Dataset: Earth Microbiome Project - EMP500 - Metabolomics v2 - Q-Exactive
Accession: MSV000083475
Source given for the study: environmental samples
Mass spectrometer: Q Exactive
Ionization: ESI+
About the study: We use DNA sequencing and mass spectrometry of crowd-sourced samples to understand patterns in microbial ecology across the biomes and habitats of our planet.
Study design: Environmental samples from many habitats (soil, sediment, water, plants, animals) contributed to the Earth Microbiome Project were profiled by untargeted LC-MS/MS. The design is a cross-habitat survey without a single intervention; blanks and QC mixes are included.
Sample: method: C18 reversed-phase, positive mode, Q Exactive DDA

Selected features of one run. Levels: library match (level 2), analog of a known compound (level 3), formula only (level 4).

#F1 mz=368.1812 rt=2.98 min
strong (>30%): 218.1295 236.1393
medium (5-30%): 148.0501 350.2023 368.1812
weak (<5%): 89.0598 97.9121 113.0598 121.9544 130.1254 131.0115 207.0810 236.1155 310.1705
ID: Ion C17H26N3O6+, likely [M+H]+ of C17H25N3O6; structure open. (p = 0.94).
Structure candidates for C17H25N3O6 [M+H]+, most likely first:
- CCCCCC(O)c1cnc2ccn(C3OC(CO)C(O)C3O)c(=O)n12 (in silico) (15%)
- not listed (85%)
Assigned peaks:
- 89.0598: C4H9O2+
- 113.0598: C6H9O2+
- 148.0501: C7H6N3O+
- 218.1295: C12H16N3O+
- 236.1393: C12H18N3O2+
- 368.1812: precursor

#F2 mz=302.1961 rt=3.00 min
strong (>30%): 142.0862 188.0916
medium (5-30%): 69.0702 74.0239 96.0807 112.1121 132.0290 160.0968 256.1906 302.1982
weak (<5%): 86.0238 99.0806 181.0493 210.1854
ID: Ion C15H28NO5+, likely [M+H]+ of C15H27NO5; structure open. (p = 0.99).
Assigned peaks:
- 69.0702: C5H9+
- 74.0239: C2H4NO2+
- 86.0238: C3H4NO2+
- 96.0807: C6H10N+
- 112.1121: C7H14N+
- 132.0290: C4H6NO4+
- 142.0862: C7H12NO2+
- 160.0968: C7H14NO3+
- 188.0916: C8H14NO4+
- 256.1906: C14H26NO3+
- 302.1982: precursor

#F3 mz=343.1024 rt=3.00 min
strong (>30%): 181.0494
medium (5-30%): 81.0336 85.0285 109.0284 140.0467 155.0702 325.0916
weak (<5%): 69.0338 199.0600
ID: The ion is C15H19O9+. (p = 1.00).
Assigned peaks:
- 69.0338: C4H5O+
- 81.0336: C5H5O+
- 85.0285: C4H5O2+
- 109.0284: C6H5O2+
- 155.0702: C8H11O3+
- 181.0494: C9H9O4+
- 199.0600: C9H11O5+
- 325.0916: C15H17O8+

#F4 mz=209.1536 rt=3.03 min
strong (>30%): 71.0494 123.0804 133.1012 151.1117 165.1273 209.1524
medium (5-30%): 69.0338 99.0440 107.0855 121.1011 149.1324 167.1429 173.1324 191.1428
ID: The ion is C13H21O2+. (p = 1.00).
Assigned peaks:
- 69.0338: C4H5O+
- 71.0494: C4H7O+
- 99.0440: C5H7O2+
- 107.0855: C8H11+
- 121.1011: C9H13+
- 123.0804: C8H11O+
- 133.1012: C10H13+
- 149.1324: C11H17+
- 151.1117: C10H15O+
- 165.1273: C11H17O+
- 167.1429: C11H19O+
- 173.1324: C13H17+
- 191.1428: C13H19O+
- 209.1524: precursor

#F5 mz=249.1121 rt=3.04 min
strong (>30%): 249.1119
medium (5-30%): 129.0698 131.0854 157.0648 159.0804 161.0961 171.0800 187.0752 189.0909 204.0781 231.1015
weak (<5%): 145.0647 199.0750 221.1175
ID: The ion is C14H17O4+. (p = 1.00).
Assigned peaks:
- 129.0698: C10H9+
- 131.0854: C10H11+
- 145.0647: C10H9O+
- 157.0648: C11H9O+
- 159.0804: C11H11O+
- 161.0961: C11H13O+
- 171.0800: C12H11O+
- 187.0752: C12H11O2+
- 189.0909: C12H13O2+
- 199.0750: C13H11O2+
- 204.0781: C12H12O3+•
- 221.1175: C13H17O3+
- 231.1015: C14H15O3+
- 249.1119: precursor

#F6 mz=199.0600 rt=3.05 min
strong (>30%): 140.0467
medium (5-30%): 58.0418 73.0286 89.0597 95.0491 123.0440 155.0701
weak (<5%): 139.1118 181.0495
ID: Putatively Syringic acid (C9H10O5, [M+H]+): COc1cc(C(=O)O)cc(OC)c1O.
Assigned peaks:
- 95.0491: C6H7O+
- 123.0440: C7H7O2+
- 140.0467: C7H8O3+•
- 155.0701: C8H11O3+
- 181.0495: C9H9O4+

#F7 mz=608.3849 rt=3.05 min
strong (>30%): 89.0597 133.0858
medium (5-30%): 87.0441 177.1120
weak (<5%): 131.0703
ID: Tentative: HO-PEG13-OH (C26H54O14, [M+NH4]+), OCCOCCOCCOCCOCCOCCOCCOCCOCCOCCOCCOCCOCCO, or a close isomer.
Assigned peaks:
- 87.0441: C4H7O2+
- 89.0597: C4H9O2+
- 133.0858: C6H13O3+
- 177.1120: C8H17O4+

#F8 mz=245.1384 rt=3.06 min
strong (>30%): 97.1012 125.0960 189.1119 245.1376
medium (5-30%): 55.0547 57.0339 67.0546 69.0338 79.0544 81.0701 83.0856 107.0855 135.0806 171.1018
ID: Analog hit: Diethyl 2-methyl-3-oxosuccinate | CCOC(=O)C(=O)C(C)C(=O)OCC | [M+H]+ | delta +42.0470 | +C3H6. So [M+H]+ of C12H20O5. The scaffold is a hypothesis.
Assigned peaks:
- 55.0547: C4H7+
- 57.0339: C3H5O+
- 67.0546: C5H7+
- 69.0338: C4H5O+
- 79.0544: C6H7+
- 81.0701: C6H9+
- 83.0856: C6H11+
- 97.1012: C7H13+
- 107.0855: C8H11+
- 125.0960: C8H13O+
- 135.0806: C9H11O+
- 171.1018: C9H15O3+
- 189.1119: C9H17O4+
- 245.1376: precursor

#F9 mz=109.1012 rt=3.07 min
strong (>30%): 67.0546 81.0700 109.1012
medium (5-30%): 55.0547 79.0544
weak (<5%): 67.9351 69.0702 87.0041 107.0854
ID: The ion is C8H13+. (p = 1.00).
Assigned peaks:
- 55.0547: C4H7+
- 67.0546: C5H7+
- 79.0544: C6H7+
- 81.0700: C6H9+
- 109.1012: precursor

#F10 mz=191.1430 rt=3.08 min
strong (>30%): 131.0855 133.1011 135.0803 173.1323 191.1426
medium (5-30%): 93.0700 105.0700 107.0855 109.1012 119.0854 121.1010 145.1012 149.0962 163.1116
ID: The ion is C13H19O+. (p = 1.00) Co-elutes with F4, which gives this ion as a fragment: possibly formed in the source.
Assigned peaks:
- 93.0700: C7H9+
- 105.0700: C8H9+
- 107.0855: C8H11+
- 109.1012: C8H13+
- 119.0854: C9H11+
- 121.1010: C9H13+
- 131.0855: C10H11+
- 133.1011: C10H13+
- 135.0803: C9H11O+
- 145.1012: C11H13+
- 149.0962: C10H13O+
- 163.1116: C11H15O+
- 173.1323: C13H17+
- 191.1426: precursor

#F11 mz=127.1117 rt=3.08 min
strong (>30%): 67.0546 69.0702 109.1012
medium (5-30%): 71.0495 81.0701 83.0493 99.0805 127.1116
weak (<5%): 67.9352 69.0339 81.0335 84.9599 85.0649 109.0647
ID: Ion C8H15O+, likely [M+H]+ of C8H14O; structure open. (p = 0.85).
Assigned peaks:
- 67.0546: C5H7+
- 69.0702: C5H9+
- 71.0495: C4H7O+
- 81.0701: C6H9+
- 83.0493: C5H7O+
- 99.0805: C6H11O+
- 109.1012: C8H13+
- 127.1116: precursor

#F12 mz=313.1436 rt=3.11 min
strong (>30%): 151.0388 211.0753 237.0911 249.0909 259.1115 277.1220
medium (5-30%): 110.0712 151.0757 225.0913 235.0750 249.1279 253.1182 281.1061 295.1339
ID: The ion is C19H21O4+. (p = 1.00).
Assigned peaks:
- 151.0388: C8H7O3+
- 151.0757: C9H11O2+
- 211.0753: C14H11O2+
- 225.0913: C15H13O2+
- 235.0750: C16H11O2+
- 237.0911: C16H13O2+
- 249.0909: C17H13O2+
- 249.1279: C18H17O+
- 259.1115: C19H15O+
- 277.1220: C19H17O2+

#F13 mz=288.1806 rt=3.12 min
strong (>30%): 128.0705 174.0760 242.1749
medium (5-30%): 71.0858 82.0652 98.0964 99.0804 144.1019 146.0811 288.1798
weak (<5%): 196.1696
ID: Ion C14H26NO5+, likely [M+H]+ of C14H25NO5; structure open. (p = 0.99).
Assigned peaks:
- 71.0858: C5H11+
- 82.0652: C5H8N+
- 98.0964: C6H12N+
- 99.0804: C6H11O+
- 128.0705: C6H10NO2+
- 144.1019: C7H14NO2+
- 146.0811: C6H12NO3+
- 174.0760: C7H12NO4+
- 242.1749: C13H24NO3+
- 288.1798: precursor

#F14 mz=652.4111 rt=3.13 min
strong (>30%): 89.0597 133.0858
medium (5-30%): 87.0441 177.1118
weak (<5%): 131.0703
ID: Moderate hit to HO-PEG14-OH, OCCOCCOCCOCCOCCOCCOCCOCCOCCOCCOCCOCCOCCOCCO; C28H58O15 as [M+NH4]+. The formula is firmer than the structure.
Assigned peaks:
- 87.0441: C4H7O2+
- 89.0597: C4H9O2+
- 131.0703: C6H11O3+
- 133.0858: C6H13O3+
- 177.1118: C8H17O4+

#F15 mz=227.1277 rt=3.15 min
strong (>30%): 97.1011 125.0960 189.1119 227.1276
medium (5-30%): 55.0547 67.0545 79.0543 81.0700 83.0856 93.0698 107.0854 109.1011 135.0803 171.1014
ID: The ion is C12H19O4+. (p = 1.00).
Assigned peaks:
- 55.0547: C4H7+
- 67.0545: C5H7+
- 79.0543: C6H7+
- 81.0700: C6H9+
- 83.0856: C6H11+
- 93.0698: C7H9+
- 97.1011: C7H13+
- 107.0854: C8H11+
- 109.1011: C8H13+
- 125.0960: C8H13O+
- 135.0803: C9H11O+
- 171.1014: C9H15O3+
- 189.1119: C9H17O4+
- 227.1276: precursor

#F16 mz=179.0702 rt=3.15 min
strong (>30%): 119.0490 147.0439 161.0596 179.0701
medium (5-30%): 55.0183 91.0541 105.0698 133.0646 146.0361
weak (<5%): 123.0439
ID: [M+H]+ of Coniferyl aldehyde (C10H10O3); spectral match. COc1cc(C=CC=O)ccc1O.
Assigned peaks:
- 55.0183: C3H3O+
- 91.0541: C7H7+ benzyl/tropylium
- 105.0698: C8H9+
- 119.0490: C8H7O+
- 123.0439: C7H7O2+ from *c1ccc(O)c(OC)c1
- 133.0646: C9H9O+
- 147.0439: C9H7O2+ coumaroyl acylium
- 161.0596: C10H9O2+
- 179.0701: precursor

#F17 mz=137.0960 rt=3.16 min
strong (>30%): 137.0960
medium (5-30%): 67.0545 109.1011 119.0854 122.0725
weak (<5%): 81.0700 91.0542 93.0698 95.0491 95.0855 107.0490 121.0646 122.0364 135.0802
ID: The ion is C9H13O+. (p = 1.00).
Assigned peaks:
- 67.0545: C5H7+
- 81.0700: C6H9+
- 91.0542: C7H7+
- 93.0698: C7H9+
- 95.0491: C6H7O+
- 95.0855: C7H11+
- 107.0490: C7H7O+
- 109.1011: C8H13+
- 119.0854: C9H11+
- 121.0646: C8H9O+
- 122.0725: C8H10O+•
- 137.0960: precursor

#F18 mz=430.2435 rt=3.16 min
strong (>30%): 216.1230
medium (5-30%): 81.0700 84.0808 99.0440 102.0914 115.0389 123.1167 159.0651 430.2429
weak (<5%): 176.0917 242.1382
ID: The ion is C21H36NO8+. Class: Carboxylic acids and derivatives. (p = 0.99).
Assigned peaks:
- 81.0700: C6H9+
- 84.0808: C5H10N+
- 99.0440: C5H7O2+
- 102.0914: C5H12NO+
- 115.0389: C5H7O3+
- 123.1167: C9H15+
- 159.0651: C7H11O4+
- 176.0917: C7H14NO4+
- 216.1230: C10H18NO4+
- 430.2429: precursor

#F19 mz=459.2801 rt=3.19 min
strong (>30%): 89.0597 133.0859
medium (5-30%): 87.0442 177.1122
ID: Best structure, with high confidence: decaethylene glycol, OCCOCCOCCOCCOCCOCCOCCOCCOCCOCCO (C20H42O11, [M+H]+). (p = 0.92).
Structure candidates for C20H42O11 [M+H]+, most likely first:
- decaethylene glycol, OCCOCCOCCOCCOCCOCCOCCOCCOCCOCCO (92%)
- not listed (8%)
Assigned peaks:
- 87.0442: C4H7O2+
- 89.0597: C4H9O2+ from *CCOCCO
- 133.0859: C6H13O3+ from *CCOCCOCCO
- 177.1122: C8H17O4+ from *CCOCCOCCOCCO

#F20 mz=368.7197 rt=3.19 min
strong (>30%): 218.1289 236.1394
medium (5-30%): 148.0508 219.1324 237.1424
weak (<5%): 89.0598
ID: No confident match or formula.

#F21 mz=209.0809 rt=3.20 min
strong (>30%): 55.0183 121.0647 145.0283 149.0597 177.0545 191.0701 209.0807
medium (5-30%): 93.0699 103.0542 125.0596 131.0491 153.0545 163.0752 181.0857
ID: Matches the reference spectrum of Sinapaldehyde. Formula C11H12O4, ion [M+H]+, structure COc1cc(C=CC=O)cc(OC)c1O.
Assigned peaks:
- 55.0183: C3H3O+
- 93.0699: C7H9+
- 103.0542: C8H7+
- 121.0647: C8H9O+
- 131.0491: C9H7O+
- 145.0283: C9H5O2+
- 149.0597: C9H9O2+
- 153.0545: C8H9O3+ from *c1cc(OC)c(O)c(OC)c1
- 177.0545: C10H9O3+ feruloyl acylium
- 191.0701: C11H11O3+
- 209.0807: precursor

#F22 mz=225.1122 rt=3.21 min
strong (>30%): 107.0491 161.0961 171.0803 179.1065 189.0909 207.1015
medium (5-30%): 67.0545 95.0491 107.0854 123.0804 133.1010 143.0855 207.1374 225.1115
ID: Ion C12H17O4+, likely [M+H]+ of C12H16O4; structure open. (p = 0.81).
Assigned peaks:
- 67.0545: C5H7+
- 95.0491: C6H7O+
- 107.0491: C7H7O+
- 107.0854: C8H11+
- 123.0804: C8H11O+
- 133.1010: C10H13+
- 143.0855: C11H11+
- 161.0961: C11H13O+
- 171.0803: C12H11O+
- 179.1065: C11H15O2+
- 189.0909: C12H13O2+
- 207.1015: C12H15O3+
- 225.1115: precursor

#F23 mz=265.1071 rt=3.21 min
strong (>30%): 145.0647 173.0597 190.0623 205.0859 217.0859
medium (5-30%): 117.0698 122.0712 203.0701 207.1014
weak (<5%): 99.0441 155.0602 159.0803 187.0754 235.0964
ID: The ion is C14H17O5+. (p = 1.00).
Assigned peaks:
- 117.0698: C9H9+
- 145.0647: C10H9O+
- 173.0597: C11H9O2+
- 187.0754: C12H11O2+
- 190.0623: C11H10O3+•
- 203.0701: C12H11O3+
- 205.0859: C12H13O3+
- 207.1014: C12H15O3+
- 217.0859: C13H13O3+

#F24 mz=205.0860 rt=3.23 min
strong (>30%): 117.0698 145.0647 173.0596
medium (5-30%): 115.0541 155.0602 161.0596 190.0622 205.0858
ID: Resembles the [M+H-H2O]+ spectrum of Sinapyl alcohol (COc1cc(C=CCO)cc(OC)c1O, m/z 193.0859); the precursor differs by +C. That gives C12H13O3+. Treat the relationship as a lead only. Co-elutes with F23, which gives this ion as a fragment: possibly formed in the source.
Assigned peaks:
- 115.0541: C9H7+
- 117.0698: C9H9+
- 145.0647: C10H9O+
- 161.0596: C10H9O2+
- 173.0596: C11H9O2+
- 205.0858: precursor

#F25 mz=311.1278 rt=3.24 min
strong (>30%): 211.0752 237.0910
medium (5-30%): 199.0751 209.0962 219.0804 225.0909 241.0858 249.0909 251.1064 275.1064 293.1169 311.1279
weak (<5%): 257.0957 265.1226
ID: The ion is C19H19O4+. (p = 1.00).
Assigned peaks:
- 199.0751: C13H11O2+
- 209.0962: C15H13O+
- 211.0752: C14H11O2+
- 219.0804: C16H11O+
- 225.0909: C15H13O2+
- 237.0910: C16H13O2+
- 241.0858: C15H13O3+
- 249.0909: C17H13O2+
- 251.1064: C17H15O2+
- 265.1226: C18H17O2+
- 275.1064: C19H15O2+
- 293.1169: C19H17O3+
- 311.1279: precursor

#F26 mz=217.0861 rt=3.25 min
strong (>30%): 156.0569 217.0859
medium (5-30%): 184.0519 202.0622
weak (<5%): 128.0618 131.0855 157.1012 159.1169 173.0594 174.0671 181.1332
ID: The ion is C13H13O3+. (p = 1.00).
Assigned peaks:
- 156.0569: C11H8O+•
- 173.0594: C11H9O2+
- 184.0519: C12H8O2+•
- 202.0622: C12H10O3+•
- 217.0859: precursor

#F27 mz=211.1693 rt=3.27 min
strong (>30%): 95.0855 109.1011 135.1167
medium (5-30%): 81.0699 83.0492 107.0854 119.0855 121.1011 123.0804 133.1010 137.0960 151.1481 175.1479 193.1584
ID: Ion C13H23O2+, likely [M+H]+ of C13H22O2; structure open. (p = 0.83).
Assigned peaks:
- 81.0699: C6H9+
- 83.0492: C5H7O+
- 95.0855: C7H11+
- 107.0854: C8H11+
- 109.1011: C8H13+
- 121.1011: C9H13+
- 123.0804: C8H11O+
- 133.1010: C10H13+
- 135.1167: C10H15+
- 137.0960: C9H13O+
- 151.1481: C11H19+
- 175.1479: C13H19+
- 193.1584: C13H21O+

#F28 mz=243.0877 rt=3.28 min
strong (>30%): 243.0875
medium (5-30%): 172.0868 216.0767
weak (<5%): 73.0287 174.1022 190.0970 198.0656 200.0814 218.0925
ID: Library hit: lumichrome; C12H10N4O2; [M+H]+; c1(C)cc2nc3c(=O)[nH]c(=O)[nH]c3nc2cc1C.
Assigned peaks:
- 172.0868: C10H10N3+
- 198.0656: C11H8N3O+
- 200.0814: C11H10N3O+
- 216.0767: C11H10N3O2+
- 243.0875: precursor

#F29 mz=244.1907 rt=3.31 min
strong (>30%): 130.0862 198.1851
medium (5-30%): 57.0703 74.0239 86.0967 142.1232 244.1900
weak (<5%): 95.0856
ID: Ion C13H26NO3+, likely [M+H]+ of C13H25NO3; structure open. (p = 0.94).
Assigned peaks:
- 57.0703: C4H9+
- 74.0239: C2H4NO2+
- 86.0967: C5H12N+
- 130.0862: C6H12NO2+
- 142.1232: C8H16NO+
- 198.1851: C12H24NO+
- 244.1900: precursor

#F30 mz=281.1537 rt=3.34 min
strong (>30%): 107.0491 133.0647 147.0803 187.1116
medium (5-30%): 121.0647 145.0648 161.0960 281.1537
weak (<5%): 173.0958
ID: The ion is C19H21O2+. (p = 0.98).
Assigned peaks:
- 107.0491: C7H7O+
- 121.0647: C8H9O+
- 133.0647: C9H9O+
- 145.0648: C10H9O+
- 147.0803: C10H11O+
- 161.0960: C11H13O+
- 187.1116: C13H15O+
- 281.1537: precursor

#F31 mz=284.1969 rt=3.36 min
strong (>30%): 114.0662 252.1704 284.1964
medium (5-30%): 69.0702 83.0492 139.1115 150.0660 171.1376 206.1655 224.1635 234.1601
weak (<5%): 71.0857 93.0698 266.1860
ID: Ion C14H26N3O3+, likely [M+H]+ of C14H25N3O3; structure open. (p = 0.95).
Assigned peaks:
- 69.0702: C5H9+
- 83.0492: C5H7O+
- 114.0662: C4H8N3O+
- 139.1115: C9H15O+
- 150.0660: C7H8N3O+
- 171.1376: C10H19O2+
- 206.1655: C12H20N3+
- 234.1601: C13H20N3O+
- 252.1704: C13H22N3O2+
- 266.1860: C14H24N3O2+
- 284.1964: precursor

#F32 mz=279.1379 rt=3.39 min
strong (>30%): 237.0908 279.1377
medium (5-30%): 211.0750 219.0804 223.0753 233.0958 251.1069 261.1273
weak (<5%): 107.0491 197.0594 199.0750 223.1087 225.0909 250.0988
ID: The ion is C19H19O2+. (p = 1.00).
Assigned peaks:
- 107.0491: C7H7O+
- 197.0594: C13H9O2+
- 199.0750: C13H11O2+
- 211.0750: C14H11O2+
- 219.0804: C16H11O+
- 223.0753: C15H11O2+
- 225.0909: C15H13O2+
- 233.0958: C17H13O+
- 237.0908: C16H13O2+
- 250.0988: C17H14O2+•
- 251.1069: C17H15O2+
- 261.1273: C19H17O+
- 279.1377: precursor

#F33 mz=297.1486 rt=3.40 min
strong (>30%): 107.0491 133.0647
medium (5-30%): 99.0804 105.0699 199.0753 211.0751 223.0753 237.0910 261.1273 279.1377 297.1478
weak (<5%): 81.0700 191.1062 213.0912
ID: The ion is C19H21O3+. (p = 1.00).
Assigned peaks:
- 81.0700: C6H9+
- 99.0804: C6H11O+
- 105.0699: C8H9+
- 107.0491: C7H7O+
- 133.0647: C9H9O+
- 199.0753: C13H11O2+
- 211.0751: C14H11O2+
- 213.0912: C14H13O2+
- 223.0753: C15H11O2+
- 237.0910: C16H13O2+
- 261.1273: C19H17O+
- 279.1377: C19H19O2+
- 297.1478: precursor
